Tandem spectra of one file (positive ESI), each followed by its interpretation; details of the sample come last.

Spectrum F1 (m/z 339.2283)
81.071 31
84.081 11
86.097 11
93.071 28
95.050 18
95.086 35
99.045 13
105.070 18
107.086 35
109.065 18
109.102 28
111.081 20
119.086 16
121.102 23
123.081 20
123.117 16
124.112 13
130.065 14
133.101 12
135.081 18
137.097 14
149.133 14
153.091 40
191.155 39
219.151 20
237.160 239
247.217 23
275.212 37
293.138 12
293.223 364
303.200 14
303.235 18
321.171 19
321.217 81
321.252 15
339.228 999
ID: Likely formula C18H30N2O4 ([M+H]+, ion C18H31N2O4+). Confidence 0.82. It comes off at 309 s.

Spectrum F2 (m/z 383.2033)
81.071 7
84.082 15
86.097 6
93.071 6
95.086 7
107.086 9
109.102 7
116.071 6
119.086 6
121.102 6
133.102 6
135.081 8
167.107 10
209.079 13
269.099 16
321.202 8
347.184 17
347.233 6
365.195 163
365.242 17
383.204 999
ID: Fragment formulas: 365.195 C18H30NaO6+, 269.099 C11H18NaO6+. Likely formula C18H32O7 ([M+Na]+, ion C18H32NaO7+). Confidence 0.91. It comes off at 316 s.

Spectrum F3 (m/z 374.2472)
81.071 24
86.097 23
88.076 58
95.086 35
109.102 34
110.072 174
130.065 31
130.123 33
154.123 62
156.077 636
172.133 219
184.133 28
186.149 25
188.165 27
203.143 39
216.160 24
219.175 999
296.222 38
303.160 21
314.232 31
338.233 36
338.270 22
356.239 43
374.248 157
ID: Fragments: 219.175 C15H23O+, 172.133 C9H18NO2+, 156.077 C6H10N3O2+. Likely formula C21H31N3O3 ([M+H]+, ion C21H32N3O3+). Confidence 0.93. It comes off at 320 s.
Structure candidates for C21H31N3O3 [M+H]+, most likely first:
- CC(C)(C)c1cc(CNC(Cc2cnc[nH]2)C(=O)O)cc(C(C)(C)C)c1O (in silico) (20%)
- not listed (80%)

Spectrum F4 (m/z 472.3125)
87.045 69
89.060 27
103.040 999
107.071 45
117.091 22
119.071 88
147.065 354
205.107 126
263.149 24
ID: Likely formula C21H42O10 ([M+NH4]+, ion C21H46NO10+). Class: Carboxylic acids and derivatives. Confidence 0.98. It comes off at 322 s.

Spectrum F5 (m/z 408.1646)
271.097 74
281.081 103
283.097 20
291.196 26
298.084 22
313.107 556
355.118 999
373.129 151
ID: Fragment formulas: 355.118 C20H19O6+, 313.107 C18H17O5+. Likely formula C20H22O8 ([M+NH4]+, ion C20H26NO8+). Confidence 0.98. It comes off at 308 s.
Structure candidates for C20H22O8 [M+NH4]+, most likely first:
- COc1cc(CCC(=O)O)cc(-c2cc(CCC(=O)O)cc(OC)c2O)c1O (19%)
- not listed (81%)

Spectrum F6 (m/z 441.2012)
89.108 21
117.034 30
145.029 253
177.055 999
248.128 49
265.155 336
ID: Level 3: C24H28N2O6 | [M+H]+ | Diferuloyl putrescine or isomer | c1(O)ccc(C=CC(=O)NCCCCNC(=O)C=Cc2ccc(O)c(OC)c2)cc1OC. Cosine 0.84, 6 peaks. It comes off at 313 s.

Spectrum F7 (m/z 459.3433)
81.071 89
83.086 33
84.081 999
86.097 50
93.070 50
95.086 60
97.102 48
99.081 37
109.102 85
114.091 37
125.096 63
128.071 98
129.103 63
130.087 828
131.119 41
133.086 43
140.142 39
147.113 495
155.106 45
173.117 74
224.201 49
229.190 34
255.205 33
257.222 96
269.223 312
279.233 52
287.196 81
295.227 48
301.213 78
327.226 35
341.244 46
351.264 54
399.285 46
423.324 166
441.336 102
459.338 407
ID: Likely formula C24H46N2O6 ([M+H]+, ion C24H47N2O6+). Confidence 0.72. It comes off at 310 s.

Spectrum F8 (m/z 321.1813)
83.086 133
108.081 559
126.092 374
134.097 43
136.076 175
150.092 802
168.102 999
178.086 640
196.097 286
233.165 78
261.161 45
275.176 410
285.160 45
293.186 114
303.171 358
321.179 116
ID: Fragment formulas: 178.086 C10H12NO2+, 168.102 C9H14NO2+, 150.092 C9H12NO+, 108.081 C7H10N+. Likely formula C17H24N2O4 ([M+H]+, ion C17H25N2O4+). Confidence 0.92. It comes off at 314 s.

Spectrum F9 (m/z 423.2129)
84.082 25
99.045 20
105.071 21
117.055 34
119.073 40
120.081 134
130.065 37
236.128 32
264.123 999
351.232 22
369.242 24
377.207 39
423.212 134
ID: Likely formula C21H30N2O7 ([M+H]+, ion C21H31N2O7+). Confidence 0.95. It comes off at 321 s.
Structure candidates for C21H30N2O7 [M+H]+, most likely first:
- CC(C)CC(NC(=O)C(Cc1ccccc1)NC(CCCC(=O)O)C(=O)O)C(=O)O (in silico) (10%)
- CCC(C)C(NC(=O)C(Cc1ccccc1)NC(CCCC(=O)O)C(=O)O)C(=O)O (in silico) (4%)
- not listed (86%)

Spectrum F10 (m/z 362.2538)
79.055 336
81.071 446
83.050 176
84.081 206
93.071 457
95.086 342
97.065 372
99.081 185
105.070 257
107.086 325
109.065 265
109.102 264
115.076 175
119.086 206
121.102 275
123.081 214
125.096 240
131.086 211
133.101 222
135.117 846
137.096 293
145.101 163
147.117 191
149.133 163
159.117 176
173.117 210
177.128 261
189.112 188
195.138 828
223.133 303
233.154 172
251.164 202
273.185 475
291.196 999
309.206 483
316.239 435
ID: The ion is C18H36NO6+. Confidence 1.00. It comes off at 308 s.

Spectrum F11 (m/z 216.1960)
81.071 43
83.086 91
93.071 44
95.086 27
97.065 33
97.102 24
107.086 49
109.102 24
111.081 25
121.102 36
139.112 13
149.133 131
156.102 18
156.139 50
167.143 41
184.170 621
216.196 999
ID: Likely formula C12H25NO2 ([M+H]+, ion C12H26NO2+). Confidence 0.91. It comes off at 317 s.
Structure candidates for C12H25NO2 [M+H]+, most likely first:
- methyl 11-aminoundecanoate, COC(=O)CCCCCCCCCCN (13%)
- not listed (87%)

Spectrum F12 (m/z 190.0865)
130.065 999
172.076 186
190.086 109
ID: Fragment formulas: 172.076 C11H10NO+, 130.065 C9H8N+. Likely formula C11H11NO2 ([M+H]+, ion C11H12NO2+). Confidence 0.99. It comes off at 320 s.
Structure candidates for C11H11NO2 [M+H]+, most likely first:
- Indole-3-propionic acid, O=C(O)CCc1c[nH]c2ccccc12 (30%)
- 2-(1,2-dihydroquinolin-2-yl)acetic acid, O=C(O)CC1C=Cc2ccccc2N1 (3%)
- not listed (67%)

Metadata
Source: Mus musculus
Acquired on: Q Exactive
Study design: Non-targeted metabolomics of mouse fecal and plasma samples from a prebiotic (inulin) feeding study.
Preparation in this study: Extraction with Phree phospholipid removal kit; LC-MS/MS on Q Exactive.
Treatment: inulin prebiotic
Extract: Phree phospholipid removal kit
Material: feces
Project: Plasma and Fecal Samples
Tags: metabolomics, plasma
